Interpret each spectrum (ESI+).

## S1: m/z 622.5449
(55.055) 5.3 <C4H7+>; (57.071) 6.5 <C4H9+>; (67.055) 29.9 <C5H7+>; (69.071) 44.5 <C5H9+>; (71.086) 5.6 <C5H11+>; (81.071) 47.3 <C6H9+>; (83.086) 18.8 <C6H11+>; (91.929) 9.3; (91.934) 9.6; (93.070) 8.9 <C7H9+>; (95.086) 59.1 <C7H11+>; (97.066) 5.6 <C6H9O+>; (97.102) 10.8 <C7H13+>; (107.086) 5.3 <C8H11+>; (109.102) 20.6 <C8H13+>; (121.101) 22.6 <C9H13+>; (135.117) 7.0 <C10H15+>; (175.149) 6.0 <C13H19+>; (263.236) 6.3; (323.259) 8.9 <C20H35O3+>; (325.274) 100.0 <C20H37O3+>; (337.274) 80.3 <C21H37O3+>; (339.289) 11.0 <C21H39O3+>; (361.748) 6.2; (448.705) 5.0; (502.130) 5.4; (587.506) 63.5 <C38H67O4+ (H2O + NH3 lost)>; (588.504) 8.7 <C37H66NO4+ (CH6O lost)>
Interpretation: C38H72NO5+; most likely C38H68O5 as [M+NH4]+. No structure assigned. Class: Glycerolipids. Retention time: 13.4 min.

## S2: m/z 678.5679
(55.055) 5.5 <C4H7+>; (59.061) 6.3; (67.055) 36.9 <C5H7+>; (69.071) 26.0 <C5H9+>; (79.055) 11.2 <C6H7+>; (81.071) 42.2 <C6H9+>; (83.086) 22.6 <C6H11+>; (91.055) 6.2 <C7H7+>; (91.931) 4.7; (93.071) 19.2 <C7H9+>; (95.086) 44.9 <C7H11+>; (97.102) 17.2 <C7H13+>; (107.087) 12.3 <C8H11+>; (109.102) 19.0 <C8H13+>; (121.102) 19.1 <C9H13+>; (123.118) 14.7 <C9H15+>; (135.118) 6.4 <C10H15+>; (149.133) 5.1 <C11H17+>; (263.239) 14.0 <C18H31O+>; (265.253) 6.4 <C18H33O+>; (379.285) 99.2 <C23H39O4+>; (379.329) 4.5; (380.289) 15.6; (381.301) 100.0 <C23H41O4+>; (382.304) 10.8; (601.519) 31.4 <C39H69O4+ (C2H7NO2 lost)>; (661.542) 4.3 <C41H73O6+ (NH3 lost)>; (678.575) 5.3 <C41H76NO6+ (precursor)>
Interpretation: Best ion formula, uncertain: C41H76NO6+. Retention time: 14.0 min.

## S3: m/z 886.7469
(67.055) 59.3 <C5H7+>; (69.071) 32.8 <C5H9+>; (71.086) 14.3 <C5H11+>; (79.055) 23.7 <C6H7+>; (81.071) 78.7 <C6H9+>; (83.086) 25.1 <C6H11+>; (91.055) 14.3 <C7H7+>; (93.070) 32.6 <C7H9+>; (95.086) 74.8 <C7H11+>; (97.102) 13.2 <C7H13+>; (105.071) 13.0 <C8H9+>; (107.086) 20.7 <C8H11+>; (109.102) 44.9 <C8H13+>; (121.102) 19.6 <C9H13+>; (123.117) 14.8 <C9H15+>; (133.101) 14.3 <C10H13+>; (135.117) 19.9 <C10H15+>; (184.074) 32.3; (277.216) 12.3 <C18H29O2+>; (575.506) 37.4 <C37H67O4+>; (587.469) 14.0 <C37H63O5+>; (589.483) 100.0 <C37H65O5+>; (590.487) 21.7; (591.501) 15.3 <C37H67O5+>; (599.504) 38.8 <C39H67O4+>; (600.505) 11.7; (613.483) 55.2 <C39H65O5+>; (614.489) 12.5
Interpretation: Precursor ion composition C55H100NO7+; no structure assigned. Retention time: 14.8 min.

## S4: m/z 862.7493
(67.055) 46.0 <C5H7+>; (69.071) 40.4 <C5H9+>; (71.086) 32.8 <C5H11+>; (79.055) 20.8 <C6H7+>; (81.071) 87.4 <C6H9+>; (83.086) 35.0 <C6H11+>; (93.070) 32.1 <C7H9+>; (95.086) 100.0 <C7H11+>; (97.102) 22.3 <C7H13+>; (105.071) 19.3 <C8H9+>; (107.086) 28.0 <C8H11+>; (109.102) 55.4 <C8H13+>; (121.102) 20.5 <C9H13+>; (123.117) 31.6 <C9H15+>; (133.102) 22.1 <C10H13+>; (135.117) 20.2 <C10H15+>; (159.117) 35.6 <C12H15+>; (161.133) 21.6 <C12H17+>; (367.335) 46.8 <C27H43+>; (399.363) 76.1 <C28H47O+>; (400.368) 23.4; (403.313) 22.9; (563.469) 48.7 <C35H63O5+>; (565.484) 30.2 <C35H65O5+>; (575.506) 58.6 <C37H67O4+>; (577.519) 19.2 <C37H69O4+>; (589.483) 62.4 <C37H65O5+>; (825.493) 19.0
Interpretation: Ion formula C53H100NO7+; adduct and structure open. Retention time: 15.1 min.

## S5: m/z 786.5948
(60.082) 3.7; (69.071) 2.4; (71.074) 1.2; (71.086) 1.3; (81.071) 2.0; (83.086) 1.9; (86.097) 17.6 <C5H12N+>; (95.086) 2.5; (97.102) 1.9; (104.108) 1.2 <C5H14NO+>; (105.070) 1.0; (109.102) 1.3; (111.117) 1.5; (125.000) 10.6 <C2H6O4P+>; (133.102) 1.0; (147.117) 1.1; (159.117) 3.0; (184.074) 100.0 <C5H15NO4P+>; (185.077) 3.5; (241.196) 1.0; (245.226) 1.2; (263.238) 1.3; (281.248) 1.9; (349.251) 1.5; (367.336) 3.8; (403.313) 4.4; (786.601) 6.1 <C44H85NO8P+ (precursor)>
Interpretation: PC 36:2, C44H84NO8P, [M+H]+ (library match). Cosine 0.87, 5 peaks. Retention time: 15.6 min.

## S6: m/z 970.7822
(69.071) 19.9 <C5H9+>; (71.086) 14.8 <C5H11+>; (79.055) 53.8 <C6H7+>; (81.071) 67.4 <C6H9+>; (83.086) 18.4 <C6H11+>; (85.102) 14.2 <C6H13+>; (91.055) 79.8 <C7H7+>; (93.071) 52.6 <C7H9+>; (95.086) 58.4 <C7H11+>; (105.070) 50.1 <C8H9+>; (107.086) 27.8 <C8H11+>; (109.102) 28.7 <C8H13+>; (117.070) 36.1 <C9H9+>; (119.086) 32.8 <C9H11+>; (121.102) 21.5 <C9H13+>; (129.070) 16.7 <C10H9+>; (131.086) 51.2 <C10H11+>; (133.101) 26.9 <C10H13+>; (135.117) 13.6 <C10H15+>; (143.086) 13.3 <C11H11+>; (145.101) 26.2 <C11H13+>; (159.117) 15.4 <C12H15+>; (171.117) 14.1 <C13H15+>; (623.504) 29.7 <C41H67O4+>; (625.520) 100.0 <C41H69O4+>; (626.523) 22.0; (649.520) 19.3 <C43H69O4+>; (697.514) 19.5
Interpretation: C63H104NO6+; most likely C63H100O6 as [M+NH4]+. No structure assigned. Retention time: 15.8 min.

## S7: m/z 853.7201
(67.055) 35.2 <C5H7+>; (69.071) 22.8 <C5H9+>; (71.086) 16.4 <C5H11+>; (79.055) 16.1 <C6H7+>; (81.071) 48.6 <C6H9+>; (83.086) 18.4 <C6H11+>; (86.097) 19.4 <C5H12N+>; (91.055) 14.1 <C7H7+>; (93.070) 28.5 <C7H9+>; (95.086) 48.7 <C7H11+>; (97.102) 10.4 <C7H13+>; (107.086) 23.2 <C8H11+>; (109.102) 29.8 <C8H13+>; (119.086) 12.3 <C9H11+>; (121.102) 18.9 <C9H13+>; (123.118) 12.5 <C9H15+>; (133.102) 12.8 <C10H13+>; (135.118) 15.3 <C10H15+>; (145.102) 13.8 <C11H13+>; (147.117) 10.9 <C11H15+>; (149.134) 12.8 <C11H17+>; (159.118) 10.6 <C12H15+>; (184.074) 100.0 <C5H15NO4P+>; (261.222) 16.6 <C18H29O+>; (573.490) 11.2; (597.486) 17.6; (599.503) 11.2; (853.727) 76.6 <C50H98N2O6P+ (precursor)>
Interpretation: Level 4: C50H98N2O6P+. Retention time: 15.9 min.

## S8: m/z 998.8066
(69.071) 22.2 <C5H9+>; (71.086) 17.8 <C5H11+>; (79.055) 61.9 <C6H7+>; (81.071) 78.6 <C6H9+>; (83.086) 29.2 <C6H11+>; (91.055) 78.5 <C7H7+>; (93.071) 54.5 <C7H9+>; (95.086) 72.1 <C7H11+>; (105.070) 50.1 <C8H9+>; (107.086) 27.8 <C8H11+>; (109.102) 29.4 <C8H13+>; (117.070) 43.1 <C9H9+>; (119.086) 42.0 <C9H11+>; (121.102) 27.2 <C9H13+>; (123.117) 16.3 <C9H15+>; (129.070) 21.9 <C10H9+>; (131.086) 41.7 <C10H11+>; (133.101) 25.0 <C10H13+>; (135.117) 16.2 <C10H15+>; (143.086) 26.6 <C11H11+>; (145.102) 35.2 <C11H13+>; (171.117) 15.7 <C13H15+>; (623.506) 17.6 <C41H67O4+>; (651.537) 26.5 <C43H71O4+>; (652.540) 39.0; (653.550) 100.0 <C43H73O4+>; (654.554) 23.3; (725.551) 16.2 <C49H73O4+>
Interpretation: Best ion formula, uncertain: C65H108NO6+. Retention time: 16.1 min.

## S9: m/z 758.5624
(60.082) 3.8; (73.048) 3.4; (86.097) 22.3 <C5H12N+>; (91.058) 8.1; (91.930) 2.8; (104.107) 1.0; (125.000) 10.3 <C2H6O4P+>; (149.045) 2.4; (167.056) 3.8; (184.074) 100.0 <C5H15NO4P+>; (185.077) 3.1; (225.043) 2.3; (239.095) 3.6; (283.032) 1.1; (299.062) 10.8; (300.063) 1.2; (355.068) 1.1; (359.028) 4.4; (429.089) 1.8; (503.109) 2.1; (504.112) 1.1; (758.571) 7.8 <C42H81NO8P+ (precursor)>
Interpretation: Lipid PC 34:2 (C42H80NO8P, [M+H]+); chains and positions are not fixed. Retention time: 16.8 min.

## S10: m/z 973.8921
(69.071) 5.2 <C5H9+>; (88.113) 100.0 <C5H14N+>; (91.930) 23.3; (91.935) 7.5; (95.086) 10.6 <C7H11+>; (104.101) 5.5; (109.102) 5.0 <C8H13+>; (110.114) 4.0; (121.102) 5.5 <C9H13+>; (197.186) 4.1; (228.848) 4.6; (365.771) 4.7; (603.536) 6.1; (673.615) 17.6; (674.622) 8.2; (675.620) 6.0
Interpretation: Ion formula C61H117N2O6+; adduct and structure open. This ion alone may not settle the call. Retention time: 17.4 min.

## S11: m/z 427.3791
(57.071) 43.6 <C4H9+>; (59.061) 60.4; (69.071) 5.1 <C5H9+>; (71.086) 52.2 <C5H11+>; (72.090) 6.5; (80.949) 24.3; (85.102) 26.1 <C6H13+>; (88.113) 39.8; (89.116) 12.5; (101.060) 42.7 <C5H9O2+>; (111.045) 32.0 <C6H7O2+>; (121.101) 26.2 <C9H13+>; (129.055) 45.7 <C6H9O3+>; (139.112) 28.0 <C9H15O+>; (147.065) 28.6 <C6H11O4+>; (185.117) 7.9 <C10H17O3+>; (203.128) 100.0 <C10H19O4+>; (241.180) 8.9 <C14H25O3+>; (314.070) 7.2
Interpretation: C26H51O4+; most likely C26H50O4 as [M+H]+. No structure assigned. Class: Fatty Acyls. Retention time: 18.2 min.
Ranked candidates for C26H50O4 [M+H]+: Dioctyl sebacate, CCCCCCCCOC(=O)CCCCCCCCC(=O)OCCCCCCCC (0.06); bis (2ethylhexyl) sebacate, CCCCC(CC)COC(=O)CCCCCCCCC(=O)OCC(CC)CCCC (0.05); something else (0.89)

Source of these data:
Species: Homo sapiens
MS platform: Q-Exactive
Preparation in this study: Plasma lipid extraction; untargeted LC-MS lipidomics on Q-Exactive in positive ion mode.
Method: positive mode LC-MS, Q-Exactive
Clinical group: early-stage lung cancer
Material: plasma
Study: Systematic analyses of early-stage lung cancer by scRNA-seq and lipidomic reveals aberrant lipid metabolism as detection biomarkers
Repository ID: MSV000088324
